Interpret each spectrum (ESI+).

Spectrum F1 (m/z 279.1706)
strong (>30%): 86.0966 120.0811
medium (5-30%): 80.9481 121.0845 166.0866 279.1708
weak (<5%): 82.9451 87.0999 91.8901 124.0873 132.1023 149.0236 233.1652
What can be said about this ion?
[M+H]+ of H-Phe-Leu-OH (C15H22N2O3); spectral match. CC(C)CC(NC(=O)C(N)Cc1ccccc1)C(=O)O Alternative with the same formula: Phenylalanylisoleucine (CCC(C)C(NC(=O)C(N)Cc1ccccc1)C(=O)O). Class: Carboxylic acids and derivatives. RT = 154 s.
Peak assignments: 86.0966 C5H12N+; 120.0811 C8H10N+; 132.1023 C6H14NO2+; 233.1652 C14H21N2O+ (loss of CH2O2); 279.1708 precursor

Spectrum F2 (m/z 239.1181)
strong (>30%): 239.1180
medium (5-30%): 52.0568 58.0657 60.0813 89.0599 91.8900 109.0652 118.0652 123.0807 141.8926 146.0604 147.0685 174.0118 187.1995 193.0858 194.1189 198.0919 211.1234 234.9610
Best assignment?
The ion is C15H15N2O+. Confidence 0.93. RT = 194 s.
Peak assignments: 58.0657 C3H8N+; 109.0652 C7H9O+; 118.0652 C8H8N+; 123.0807 C8H11O+; 146.0604 C9H8NO+ (loss of C6H7N); 147.0685 C9H9NO+•; 198.0919 C13H12NO+ (loss of C2H3N); 211.1234 C14H15N2+ (loss of CO); 239.1180 precursor

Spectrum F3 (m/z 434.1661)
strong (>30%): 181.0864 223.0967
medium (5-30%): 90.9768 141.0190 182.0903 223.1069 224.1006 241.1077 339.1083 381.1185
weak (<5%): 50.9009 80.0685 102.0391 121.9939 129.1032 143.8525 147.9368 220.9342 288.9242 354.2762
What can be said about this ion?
C18H28NO11+; most likely C18H24O11 as [M+NH4]+. No structure assigned. Confidence 0.98. RT = 207 s.
Peak assignments: 141.0190 C6H5O4+; 181.0864 C10H13O3+; 223.0967 C12H15O4+; 241.1077 C12H17O5+; 339.1083 C16H19O8+ (loss of C2H9NO3); 381.1185 C18H21O9+ (loss of 2 H2O + NH3)

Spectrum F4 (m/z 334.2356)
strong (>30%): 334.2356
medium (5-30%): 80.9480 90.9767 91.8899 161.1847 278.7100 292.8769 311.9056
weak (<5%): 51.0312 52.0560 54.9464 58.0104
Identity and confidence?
No confident match or formula. RT = 307 s

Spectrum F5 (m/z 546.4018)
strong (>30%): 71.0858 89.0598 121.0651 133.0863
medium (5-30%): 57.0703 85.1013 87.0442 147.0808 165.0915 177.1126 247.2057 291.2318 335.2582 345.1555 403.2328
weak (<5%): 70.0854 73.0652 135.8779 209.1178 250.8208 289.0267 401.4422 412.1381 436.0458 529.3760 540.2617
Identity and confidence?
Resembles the [M+NH4]+ spectrum of Nonoxynol-9 (CCCCCCCCCc1ccc(OCCOCCOCCOCCOCCOCCOCCOCCOCCO)cc1, m/z 634.4525); the precursor differs by -C4H8O2. (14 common, 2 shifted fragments) So [M+NH4]+ of C29H52O8. Treat the relationship as a lead only. RT = 348 s.
Peak assignments: 57.0703 C4H9+; 71.0858 C5H11+; 85.1013 C6H13+; 87.0442 C4H7O2+; 121.0651 C8H9O+; 147.0808 C10H11O+; 165.0915 C10H13O2+; 209.1178 C12H17O3+; 247.2057 C17H27O+; 291.2318 C19H31O2+; 403.2328 C20H35O8+; 529.3760 C29H53O8+ (loss of NH3)

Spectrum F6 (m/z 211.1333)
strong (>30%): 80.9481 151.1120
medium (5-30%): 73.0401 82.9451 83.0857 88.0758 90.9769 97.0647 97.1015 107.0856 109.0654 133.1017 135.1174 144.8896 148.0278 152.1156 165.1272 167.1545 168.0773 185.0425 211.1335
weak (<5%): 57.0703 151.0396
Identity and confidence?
The ion is C12H19O3+. Confidence 0.96. RT = 283 s.
Peak assignments: 57.0703 C4H9+; 83.0857 C6H11+; 97.0647 C6H9O+; 97.1015 C7H13+; 107.0856 C8H11+; 109.0654 C7H9O+; 133.1017 C10H13+ (loss of C2H6O3); 135.1174 C10H15+ (loss of C2H4O3); 151.1120 C10H15O+ (loss of C2H4O2); 165.1272 C11H17O+ (loss of CH2O2); 211.1335 precursor

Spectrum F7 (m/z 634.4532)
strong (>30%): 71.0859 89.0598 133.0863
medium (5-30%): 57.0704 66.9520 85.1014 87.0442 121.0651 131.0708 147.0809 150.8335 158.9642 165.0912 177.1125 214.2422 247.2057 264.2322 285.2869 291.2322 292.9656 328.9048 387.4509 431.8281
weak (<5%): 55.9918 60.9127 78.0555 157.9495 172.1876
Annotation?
Level 3: C33H60O10 | [M+NH4]+ | Nonoxynol-9 or isomer | CCCCCCCCCc1ccc(OCCOCCOCCOCCOCCOCCOCCOCCOCCO)cc1. (Phenol ethers). RT = 344 s.
Peak assignments: 57.0704 C4H9+; 71.0859 C5H11+; 85.1014 C6H13+; 87.0442 C4H7O2+; 89.0598 C4H9O2+; 121.0651 C8H9O+; 131.0708 C6H11O3+; 133.0863 C6H13O3+; 147.0809 C10H11O+; 165.0912 C10H13O2+; 177.1125 C8H17O4+; 247.2057 C17H27O+; 291.2322 C19H31O2+

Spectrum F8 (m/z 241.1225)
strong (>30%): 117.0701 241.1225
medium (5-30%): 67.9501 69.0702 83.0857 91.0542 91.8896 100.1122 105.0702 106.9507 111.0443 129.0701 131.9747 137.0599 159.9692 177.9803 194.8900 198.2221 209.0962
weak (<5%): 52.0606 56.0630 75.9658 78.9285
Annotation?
The ion is C16H17O2+. Confidence 0.93. RT = 335 s.
Peak assignments: 69.0702 C5H9+; 83.0857 C6H11+; 91.0542 C7H7+; 105.0702 C8H9+; 111.0443 C6H7O2+; 117.0701 C9H9+; 129.0701 C10H9+; 137.0599 C8H9O2+; 209.0962 C15H13O+ (loss of CH4O); 241.1225 precursor
